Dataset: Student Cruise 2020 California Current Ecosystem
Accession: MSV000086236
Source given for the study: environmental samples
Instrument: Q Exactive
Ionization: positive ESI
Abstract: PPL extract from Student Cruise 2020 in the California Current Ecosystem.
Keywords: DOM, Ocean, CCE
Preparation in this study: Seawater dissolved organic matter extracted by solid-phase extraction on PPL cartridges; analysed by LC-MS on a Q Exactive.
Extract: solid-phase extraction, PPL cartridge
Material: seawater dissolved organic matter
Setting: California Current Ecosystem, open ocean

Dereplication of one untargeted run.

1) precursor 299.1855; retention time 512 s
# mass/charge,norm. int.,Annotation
81.0706,0.18,C6H9+
83.0498,0.37,C5H7O+
93.0706,0.21,C7H9+
95.0859,0.27,C7H11+
97.0655,0.18,C6H9O+
101.0602,0.93,C5H9O2+
107.0860,0.23,C8H11+
109.1018,0.22,C8H13+
111.0445,1.00,C6H7O2+
121.1018,0.16,C9H13+
129.0549,0.74,C6H9O3+
133.1015,0.17,C10H13+
135.1168,0.57,C10H15+
145.1017,0.17,C11H13+
147.0655,0.32,C6H11O4+
153.1274,0.59,C10H17O+
253.1594,0.24,
281.1532,0.18,
ID: The ion is C16H27O5+.

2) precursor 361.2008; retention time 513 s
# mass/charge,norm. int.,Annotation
107.0860,0.13,C8H11+
133.1016,0.17,C10H13+
157.1017,0.13,C12H13+
159.1171,0.13,C12H15+
171.1170,0.21,C13H15+
183.1178,0.13,C14H15+
223.1124,0.15,
241.1227,0.16,C16H17O2+
255.1383,0.17,C17H19O2+
269.1545,0.16,C18H21O2+ (C3H8O3 lost)
283.1692,0.18,
297.1853,0.24,C20H25O2+ (CH2O2 + H2O lost)
301.1814,0.13,C19H25O3+ (C2H4O2 lost)
315.1951,0.14,
325.1804,0.14,C21H25O3+ (2 H2O lost)
343.1533,0.14,
343.1910,0.36,C21H27O4+ (H2O lost)
361.2008,1.00,precursor
ID: The ion is C21H29O5+.

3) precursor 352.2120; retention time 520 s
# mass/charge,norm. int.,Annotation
86.0971,0.23,
119.0860,0.15,C9H11+
165.0916,0.19,C10H13O2+
187.1128,0.15,C13H15O+
229.1591,0.16,C16H21O+
257.1538,0.23,C17H21O2+ (C2H9NO3 lost)
271.1696,0.47,C18H23O2+ (CH7NO3 lost)
275.1284,0.18,C16H19O4+ (C3H11NO lost)
289.1800,0.55,C18H25O3+ (CH5NO2 lost)
299.1646,0.27,C19H23O3+ (2 H2O + NH3 lost)
303.1233,0.15,
303.1592,0.30,
317.1386,0.16,
317.1751,0.91,C19H25O4+ (H2O + NH3 lost)
317.2116,0.21,
335.1483,0.45,
335.1857,1.00,C19H27O5+ (NH3 lost)
352.2146,0.31,precursor
ID: The ion is C19H30NO5+.

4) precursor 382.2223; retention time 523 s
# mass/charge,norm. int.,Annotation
89.0605,0.48,C4H9O2+
97.1016,0.29,C7H13+
133.0862,0.25,C6H13O3+
195.1235,0.37,C8H19O5+
255.1750,0.26,C18H23O+
269.1546,0.29,C18H21O2+
273.1853,0.28,C18H25O2+
283.1681,0.31,
287.1648,0.35,C18H23O3+ (C2H9NO3 lost)
301.1805,0.67,C19H25O3+ (CH7NO3 lost)
305.1749,0.26,
315.1593,0.24,C19H23O4+ (CH9NO2 lost)
319.1912,0.64,C19H27O4+ (CH5NO2 lost)
329.1755,0.41,C20H25O4+ (2 H2O + NH3 lost)
333.1709,0.52,C19H25O5+ (CH7NO lost)
347.1861,1.00,C20H27O5+ (H2O + NH3 lost)
347.2784,0.28,
365.1964,0.77,C20H29O6+ (NH3 lost)
ID: Ion C20H32NO6+, likely [M+NH4]+ of C20H28O6; structure open.

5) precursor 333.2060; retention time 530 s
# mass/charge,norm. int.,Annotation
107.0860,0.33,C8H11+
119.0865,0.31,C9H11+
133.1016,0.28,C10H13+
145.1012,0.36,C11H13+
157.1013,0.36,C12H13+
159.1168,0.40,C12H15+
171.1174,0.33,C13H15+
209.1323,0.41,
213.1282,0.41,C15H17O+
227.1438,0.36,C16H19O+
269.1533,0.28,
273.1494,0.38,C17H21O3+ (C3H8O lost)
287.1646,0.36,C18H23O3+ (C2H6O lost)
287.2007,0.30,C19H27O2+ (CH2O2 lost)
297.1850,0.41,
315.1591,0.56,
315.1959,0.79,C20H27O3+ (H2O lost)
333.2064,1.00,precursor
ID: The ion is C20H29O4+.
